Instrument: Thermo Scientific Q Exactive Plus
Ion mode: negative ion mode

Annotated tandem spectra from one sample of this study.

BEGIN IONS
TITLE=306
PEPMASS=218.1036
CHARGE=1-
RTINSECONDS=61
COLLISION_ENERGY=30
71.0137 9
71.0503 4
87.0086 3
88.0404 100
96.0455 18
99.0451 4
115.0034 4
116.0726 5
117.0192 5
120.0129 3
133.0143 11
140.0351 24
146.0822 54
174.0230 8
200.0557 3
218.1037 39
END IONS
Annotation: Tentative: pantothenic acid (C9H17NO5, [M-H]-), CC(C)(CO)C(O)C(=O)NCCC(=O)O, or a close isomer.

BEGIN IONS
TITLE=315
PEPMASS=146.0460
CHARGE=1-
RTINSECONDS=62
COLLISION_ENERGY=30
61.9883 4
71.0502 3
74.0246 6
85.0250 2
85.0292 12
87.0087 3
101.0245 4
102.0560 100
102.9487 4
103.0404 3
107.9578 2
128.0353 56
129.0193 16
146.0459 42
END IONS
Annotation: Ion formula C5H8NO4-; adduct and structure open. Class: Carboxylic acids and derivatives. Possibly formed in the source.

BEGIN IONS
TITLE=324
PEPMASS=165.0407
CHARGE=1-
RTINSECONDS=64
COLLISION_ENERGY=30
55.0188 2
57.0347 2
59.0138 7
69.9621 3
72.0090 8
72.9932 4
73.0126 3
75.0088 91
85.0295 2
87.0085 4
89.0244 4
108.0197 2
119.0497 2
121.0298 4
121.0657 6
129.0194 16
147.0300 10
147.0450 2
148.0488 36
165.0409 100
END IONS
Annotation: Ion formula C5H9O6-; adduct and structure open. Class: Organooxygen compounds.

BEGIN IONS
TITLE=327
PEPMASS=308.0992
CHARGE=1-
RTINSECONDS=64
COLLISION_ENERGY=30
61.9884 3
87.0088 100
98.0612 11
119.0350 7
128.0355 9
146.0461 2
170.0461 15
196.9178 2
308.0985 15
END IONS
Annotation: Neutral formula C11H19NO9 ([M-H]-); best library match N-acetylneuraminate, SMILES CC(=O)NC1C(O)CC(O)(C(=O)O)OC1C(O)C(O)CO. The spectrum does not separate it from Aceneuramic acid (CC(=O)NC(C(O)CC(=O)C(=O)O)C(O)C(O)C(O)CO).

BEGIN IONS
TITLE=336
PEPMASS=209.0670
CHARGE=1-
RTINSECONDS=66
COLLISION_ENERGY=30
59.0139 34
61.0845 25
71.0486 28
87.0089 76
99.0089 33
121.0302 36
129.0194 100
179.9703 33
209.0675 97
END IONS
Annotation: Ion formula C7H13O7-; adduct and structure open.

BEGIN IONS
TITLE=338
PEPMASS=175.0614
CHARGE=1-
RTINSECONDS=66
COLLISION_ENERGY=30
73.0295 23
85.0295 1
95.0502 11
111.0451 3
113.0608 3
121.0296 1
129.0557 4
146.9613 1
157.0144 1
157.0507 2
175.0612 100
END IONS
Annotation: Ion formula C7H11O5-; adduct and structure open.

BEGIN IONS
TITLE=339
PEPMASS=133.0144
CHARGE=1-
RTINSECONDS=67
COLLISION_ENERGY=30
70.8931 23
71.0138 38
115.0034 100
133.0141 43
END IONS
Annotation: Ion formula C4H5O5-; adduct and structure open.
Ranked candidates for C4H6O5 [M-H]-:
  Malic acid, O=C(O)CC(O)C(=O)O (31%)
  2,3-dihydroxy-4-oxobutanoic acid, O=CC(O)C(O)C(=O)O (4%)
  none of these (65%)

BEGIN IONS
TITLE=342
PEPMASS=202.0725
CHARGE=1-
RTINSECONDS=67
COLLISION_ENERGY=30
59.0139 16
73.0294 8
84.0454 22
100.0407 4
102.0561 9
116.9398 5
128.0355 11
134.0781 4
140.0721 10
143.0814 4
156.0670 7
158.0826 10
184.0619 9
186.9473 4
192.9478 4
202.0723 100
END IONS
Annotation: Ion formula C8H12NO5-; adduct and structure open.

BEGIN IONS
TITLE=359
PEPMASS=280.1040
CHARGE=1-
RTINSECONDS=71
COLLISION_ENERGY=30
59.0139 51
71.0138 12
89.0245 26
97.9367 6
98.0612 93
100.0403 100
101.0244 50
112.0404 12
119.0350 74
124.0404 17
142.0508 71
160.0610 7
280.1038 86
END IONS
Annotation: Ion formula C10H18NO8-; adduct and structure open.

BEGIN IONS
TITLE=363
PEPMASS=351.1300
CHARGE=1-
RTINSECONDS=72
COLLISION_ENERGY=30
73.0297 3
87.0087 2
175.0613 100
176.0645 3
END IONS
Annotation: Ion formula C14H23O10-; adduct and structure open.

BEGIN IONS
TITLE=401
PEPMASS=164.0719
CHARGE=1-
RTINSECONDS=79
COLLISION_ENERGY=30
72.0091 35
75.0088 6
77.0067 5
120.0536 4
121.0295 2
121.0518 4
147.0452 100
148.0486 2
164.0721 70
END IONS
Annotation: Putatively Phenylalanine (C9H11NO2, [M-H]-): NC(Cc1ccccc1)C(=O)O

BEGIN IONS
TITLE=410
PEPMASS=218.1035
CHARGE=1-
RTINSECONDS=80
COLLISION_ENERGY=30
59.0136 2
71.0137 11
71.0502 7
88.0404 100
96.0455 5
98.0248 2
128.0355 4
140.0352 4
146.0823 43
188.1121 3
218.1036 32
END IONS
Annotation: Putatively pantothenic acid (C9H17NO5, [M-H]-): CC(C)(CO)C(O)C(=O)NCCC(=O)O. (Organic oxygen compounds / Organooxygen compounds)

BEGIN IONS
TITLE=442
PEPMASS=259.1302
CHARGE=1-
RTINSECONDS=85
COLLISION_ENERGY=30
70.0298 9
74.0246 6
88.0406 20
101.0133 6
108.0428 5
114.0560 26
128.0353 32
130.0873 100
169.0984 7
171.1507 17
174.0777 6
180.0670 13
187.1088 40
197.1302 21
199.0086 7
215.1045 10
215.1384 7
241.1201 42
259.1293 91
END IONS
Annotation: Ion formula C11H19N2O5-; adduct and structure open. Class: Carboxylic acids and derivatives.

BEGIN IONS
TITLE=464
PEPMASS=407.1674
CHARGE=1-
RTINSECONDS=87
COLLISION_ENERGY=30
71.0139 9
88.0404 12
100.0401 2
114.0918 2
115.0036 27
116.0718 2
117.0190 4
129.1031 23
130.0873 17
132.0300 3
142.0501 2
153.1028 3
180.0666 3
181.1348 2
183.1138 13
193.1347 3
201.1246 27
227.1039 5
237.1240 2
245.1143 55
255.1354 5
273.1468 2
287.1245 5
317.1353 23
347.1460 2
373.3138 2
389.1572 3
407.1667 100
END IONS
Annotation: Likely formula C16H28N2O10 ([M-H]-, ion C16H27N2O10-). Class: Carboxylic acids and derivatives.
Ranked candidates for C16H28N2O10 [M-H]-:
  N-(1-deoxyfructos-1-yl)-isoleucyl-aspartate, CCC(C)C(NCC1(O)OCC(O)C(O)C1O)C(=O)NC(CC(=O)O)C(=O)O (18%)
  none of these (82%)

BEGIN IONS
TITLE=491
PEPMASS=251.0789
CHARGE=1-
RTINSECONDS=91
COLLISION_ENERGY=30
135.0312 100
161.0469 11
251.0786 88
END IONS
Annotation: Ion formula C10H11N4O4-; adduct and structure open. Class: Purine nucleosides.

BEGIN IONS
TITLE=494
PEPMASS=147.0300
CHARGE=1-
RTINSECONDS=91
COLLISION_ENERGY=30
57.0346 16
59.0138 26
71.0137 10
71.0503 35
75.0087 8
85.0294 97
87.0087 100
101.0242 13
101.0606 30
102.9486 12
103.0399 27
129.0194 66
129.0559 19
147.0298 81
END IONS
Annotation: Level 3: C5H8O5 | [M-H]- | Citramalic acid or isomer | CC(O)(CC(=O)O)C(=O)O. Class: Lipids and lipid-like molecules / Fatty Acyls.

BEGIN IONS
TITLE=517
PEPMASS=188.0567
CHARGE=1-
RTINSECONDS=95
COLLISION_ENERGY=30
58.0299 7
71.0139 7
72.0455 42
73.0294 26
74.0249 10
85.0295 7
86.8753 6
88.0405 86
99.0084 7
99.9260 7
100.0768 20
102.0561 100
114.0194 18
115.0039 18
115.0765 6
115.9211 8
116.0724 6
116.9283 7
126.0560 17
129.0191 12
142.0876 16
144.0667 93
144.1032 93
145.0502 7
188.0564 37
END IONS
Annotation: Ion formula C7H10NO5-; adduct and structure open. Class: Carboxylic acids and derivatives.

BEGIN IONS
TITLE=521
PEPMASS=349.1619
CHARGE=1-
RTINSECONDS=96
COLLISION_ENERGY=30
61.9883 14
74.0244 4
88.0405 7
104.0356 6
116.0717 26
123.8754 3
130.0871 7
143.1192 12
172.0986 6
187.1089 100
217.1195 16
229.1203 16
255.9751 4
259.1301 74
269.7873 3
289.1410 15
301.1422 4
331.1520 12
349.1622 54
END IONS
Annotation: Ion formula C14H25N2O8-; adduct and structure open. Class: Carboxylic acids and derivatives.

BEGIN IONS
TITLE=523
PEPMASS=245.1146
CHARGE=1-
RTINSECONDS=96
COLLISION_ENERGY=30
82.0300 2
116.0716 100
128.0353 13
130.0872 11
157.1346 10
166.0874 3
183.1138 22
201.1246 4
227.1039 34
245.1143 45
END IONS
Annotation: C10H18N2O5, [M-H]-: Val-Glu or an isomer (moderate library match). CC(C)C(N)C(=O)NC(CCC(=O)O)C(=O)O. Class: Carboxylic acids and derivatives.

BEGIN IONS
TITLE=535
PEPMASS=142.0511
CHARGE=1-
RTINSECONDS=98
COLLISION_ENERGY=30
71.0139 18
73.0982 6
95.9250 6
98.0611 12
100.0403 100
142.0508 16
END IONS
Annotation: Likely formula C6H9NO3 ([M-H]-, ion C6H8NO3-).
Ranked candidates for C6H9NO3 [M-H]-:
  1-acetylazetidine-2-carboxylic acid, CC(=O)N1CCC1C(=O)O (40%)
  none of these (60%)

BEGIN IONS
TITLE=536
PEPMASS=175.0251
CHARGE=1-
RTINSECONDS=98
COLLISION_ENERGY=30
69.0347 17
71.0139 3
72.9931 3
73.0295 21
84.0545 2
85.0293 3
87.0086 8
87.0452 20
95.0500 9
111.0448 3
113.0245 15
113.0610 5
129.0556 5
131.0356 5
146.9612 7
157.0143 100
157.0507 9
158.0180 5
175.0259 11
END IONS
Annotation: Tentative: Tricarballylic acid (C6H8O6, [M-H]-), O=C(O)CC(CC(=O)O)C(=O)O, or a close isomer. (Organic acids and derivatives / Carboxylic acids and derivatives)

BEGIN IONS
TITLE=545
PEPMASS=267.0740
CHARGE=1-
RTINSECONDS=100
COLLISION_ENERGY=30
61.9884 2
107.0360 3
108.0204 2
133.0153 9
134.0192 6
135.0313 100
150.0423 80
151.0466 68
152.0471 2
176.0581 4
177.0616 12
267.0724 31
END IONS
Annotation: Ion formula C10H11N4O5-; adduct and structure open. Class: Purine nucleosides.
